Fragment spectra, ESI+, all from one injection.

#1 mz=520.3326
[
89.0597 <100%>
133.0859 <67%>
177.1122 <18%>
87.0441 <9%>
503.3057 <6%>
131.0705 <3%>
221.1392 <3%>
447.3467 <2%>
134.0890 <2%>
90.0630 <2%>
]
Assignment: [M+NH4]+, C22H46O12, O(CCOCCO)CCOCCOCCOCCOCCOCCOCCOCCOCCO, undecaethylene glycol [level 2]. (Organooxygen compounds). Retention 2.0 min.
Assigned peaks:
- 87.0441 = C4H7O2+
- 89.0597 = C4H9O2+ from *CCOCCO
- 131.0705 = C6H11O3+
- 133.0859 = C6H13O3+ from *CCOCCOCCO
- 177.1122 = C8H17O4+ from *CCOCCOCCOCCO
- 221.1392 = C10H21O5+ from *CCOCCOCCOCCOCCO
- 503.3057 = C22H47O12+ loss of NH3

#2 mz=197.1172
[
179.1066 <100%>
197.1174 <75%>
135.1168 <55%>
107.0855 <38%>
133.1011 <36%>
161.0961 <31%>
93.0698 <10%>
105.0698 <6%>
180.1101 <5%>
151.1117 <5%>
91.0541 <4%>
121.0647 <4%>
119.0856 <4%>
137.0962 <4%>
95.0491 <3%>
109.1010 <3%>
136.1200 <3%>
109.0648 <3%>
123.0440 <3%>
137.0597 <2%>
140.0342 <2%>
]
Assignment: [M+H]+, C11H16O3, CC1(C)CC(O)CC2(C)OC(=O)C=C12, Loliolide [level 2]. (Organoheterocyclic compounds / Benzofurans). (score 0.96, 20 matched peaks). Retention 2.0 min.
Assigned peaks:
- 91.0541 = C7H7+ loss of C4H10O3
- 93.0698 = C7H9+ loss of C4H8O3
- 95.0491 = C6H7O+ loss of C5H10O2
- 105.0698 = C8H9+ loss of C3H8O3
- 107.0855 = C8H11+ loss of C3H6O3
- 109.0648 = C7H9O+ loss of C4H8O2
- 109.1010 = C8H13+ loss of C3H4O3
- 119.0856 = C9H11+ loss of C2H6O3
- 121.0647 = C8H9O+ loss of C3H8O2
- 123.0440 = C7H7O2+ loss of C4H10O
- 133.1011 = C10H13+ loss of CH2O2 + H2O
- 135.1168 = C10H15+ loss of CH2O3
- 137.0597 = C8H9O2+ loss of C3H8O
- 137.0962 = C9H13O+ loss of C2H4O2
- 151.1117 = C10H15O+ loss of CH2O2
- 161.0961 = C11H13O+ loss of 2 H2O
- 179.1066 = C11H15O2+ loss of H2O
- 197.1174 = precursor

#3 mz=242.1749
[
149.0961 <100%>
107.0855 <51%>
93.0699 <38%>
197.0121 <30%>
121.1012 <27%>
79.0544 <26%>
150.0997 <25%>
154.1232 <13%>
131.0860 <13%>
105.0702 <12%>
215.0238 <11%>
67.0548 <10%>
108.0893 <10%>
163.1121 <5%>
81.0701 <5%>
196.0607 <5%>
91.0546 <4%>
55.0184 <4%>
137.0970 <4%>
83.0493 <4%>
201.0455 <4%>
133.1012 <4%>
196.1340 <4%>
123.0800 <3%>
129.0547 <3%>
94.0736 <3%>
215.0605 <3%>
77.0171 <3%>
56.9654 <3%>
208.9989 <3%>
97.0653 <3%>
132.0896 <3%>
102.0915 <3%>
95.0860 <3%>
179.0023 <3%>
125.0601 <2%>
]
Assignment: Ion C13H24NO3+, likely [M+NH4]+ of C13H20O3; structure open. Retention 2.1 min.
Assigned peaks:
- 55.0184 = C3H3O+ loss of C10H21NO2
- 67.0548 = C5H7+ loss of C8H17NO3
- 79.0544 = C6H7+ loss of C7H17NO3
- 81.0701 = C6H9+ loss of C7H15NO3
- 91.0546 = C7H7+ loss of C6H17NO3
- 93.0699 = C7H9+ loss of C6H15NO3
- 105.0702 = C8H9+ loss of C5H15NO3
- 107.0855 = C8H11+ loss of C5H13NO3
- 121.1012 = C9H13+ loss of C4H11NO3
- 131.0860 = C10H11+ loss of C3H13NO3
- 149.0961 = C10H13O+ loss of C3H11NO2
- 154.1232 = C9H16NO+ loss of C4H8O2
- 163.1121 = C11H15O+ loss of C2H9NO2

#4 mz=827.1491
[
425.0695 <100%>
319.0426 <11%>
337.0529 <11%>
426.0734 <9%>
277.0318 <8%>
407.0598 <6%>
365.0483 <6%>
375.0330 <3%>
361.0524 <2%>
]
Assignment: No confident match or formula. Retention 2.0 min.

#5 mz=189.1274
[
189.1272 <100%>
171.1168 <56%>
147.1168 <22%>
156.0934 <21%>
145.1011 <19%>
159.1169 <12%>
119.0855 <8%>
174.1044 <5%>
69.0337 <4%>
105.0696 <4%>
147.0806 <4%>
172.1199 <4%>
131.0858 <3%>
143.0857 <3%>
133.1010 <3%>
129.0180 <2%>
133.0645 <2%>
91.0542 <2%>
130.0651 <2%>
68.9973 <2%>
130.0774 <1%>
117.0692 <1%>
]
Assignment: Composition C13H17O+; not identified further. Retention 2.0 min.
Assigned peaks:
- 69.0337 = C4H5O+ loss of C9H12
- 105.0696 = C8H9+ loss of C5H8O
- 119.0855 = C9H11+ loss of C4H6O
- 131.0858 = C10H11+ loss of C3H6O
- 133.0645 = C9H9O+ loss of C4H8
- 133.1010 = C10H13+ loss of C3H4O
- 143.0857 = C11H11+ loss of C2H6O
- 145.1011 = C11H13+ loss of C2H4O
- 147.0806 = C10H11O+ loss of C3H6
- 147.1168 = C11H15+ loss of C2H2O
- 156.0934 = C12H12+•
- 159.1169 = C12H15+ loss of CH2O
- 171.1168 = C13H15+ loss of H2O
- 189.1272 = precursor

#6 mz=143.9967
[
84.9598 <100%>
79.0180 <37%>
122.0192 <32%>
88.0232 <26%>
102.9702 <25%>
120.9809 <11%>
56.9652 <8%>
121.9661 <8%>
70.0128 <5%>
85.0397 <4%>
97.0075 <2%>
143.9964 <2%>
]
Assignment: No annotation. Retention 2.1 min.

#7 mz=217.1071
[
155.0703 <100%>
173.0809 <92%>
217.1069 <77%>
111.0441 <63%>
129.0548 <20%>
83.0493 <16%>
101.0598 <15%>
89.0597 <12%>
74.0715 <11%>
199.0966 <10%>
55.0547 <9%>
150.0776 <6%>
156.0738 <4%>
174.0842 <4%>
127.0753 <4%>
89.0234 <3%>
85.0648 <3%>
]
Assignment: Composition C10H17O5+; not identified further. Retention 2.1 min.
Assigned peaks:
- 55.0547 = C4H7+ loss of C6H10O5
- 83.0493 = C5H7O+ loss of C5H10O4
- 89.0597 = C4H9O2+ loss of C6H8O3
- 101.0598 = C5H9O2+ loss of C5H8O3
- 111.0441 = C6H7O2+ loss of C4H10O3
- 129.0548 = C6H9O3+ loss of C4H8O2
- 155.0703 = C8H11O3+ loss of C2H6O2
- 173.0809 = C8H13O4+ loss of C2H4O
- 199.0966 = C10H15O4+ loss of H2O
- 217.1069 = precursor

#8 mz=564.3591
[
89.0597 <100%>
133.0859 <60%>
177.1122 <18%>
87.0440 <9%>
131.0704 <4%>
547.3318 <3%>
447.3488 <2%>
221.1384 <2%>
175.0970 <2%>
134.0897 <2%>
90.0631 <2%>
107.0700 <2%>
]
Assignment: Putatively dodecaethylene glycol (C24H50O13, [M+NH4]+): C(COCCO)OCCOCCOCCOCCOCCOCCOCCOCCOCCOCCO. Class: Organooxygen compounds. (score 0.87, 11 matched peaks). Retention 2.1 min.
Assigned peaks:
- 87.0440 = C4H7O2+
- 89.0597 = C4H9O2+ from *CCOCCO
- 131.0704 = C6H11O3+
- 133.0859 = C6H13O3+ from *CCOCCOCCO
- 175.0970 = C8H15O4+
- 177.1122 = C8H17O4+ from *CCOCCOCCOCCO
- 221.1384 = C10H21O5+ from *CCOCCOCCOCCOCCO
- 547.3318 = C24H51O13+ loss of NH3

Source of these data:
Source given for the study: environmental samples
Mass spectrometer: Q Exactive
Study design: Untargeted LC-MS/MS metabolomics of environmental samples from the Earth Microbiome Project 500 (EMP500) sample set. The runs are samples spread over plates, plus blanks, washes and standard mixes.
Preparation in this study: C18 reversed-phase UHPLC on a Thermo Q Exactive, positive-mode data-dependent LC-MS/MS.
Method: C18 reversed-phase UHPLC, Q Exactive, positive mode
Title: EMP 500 Metabolomics
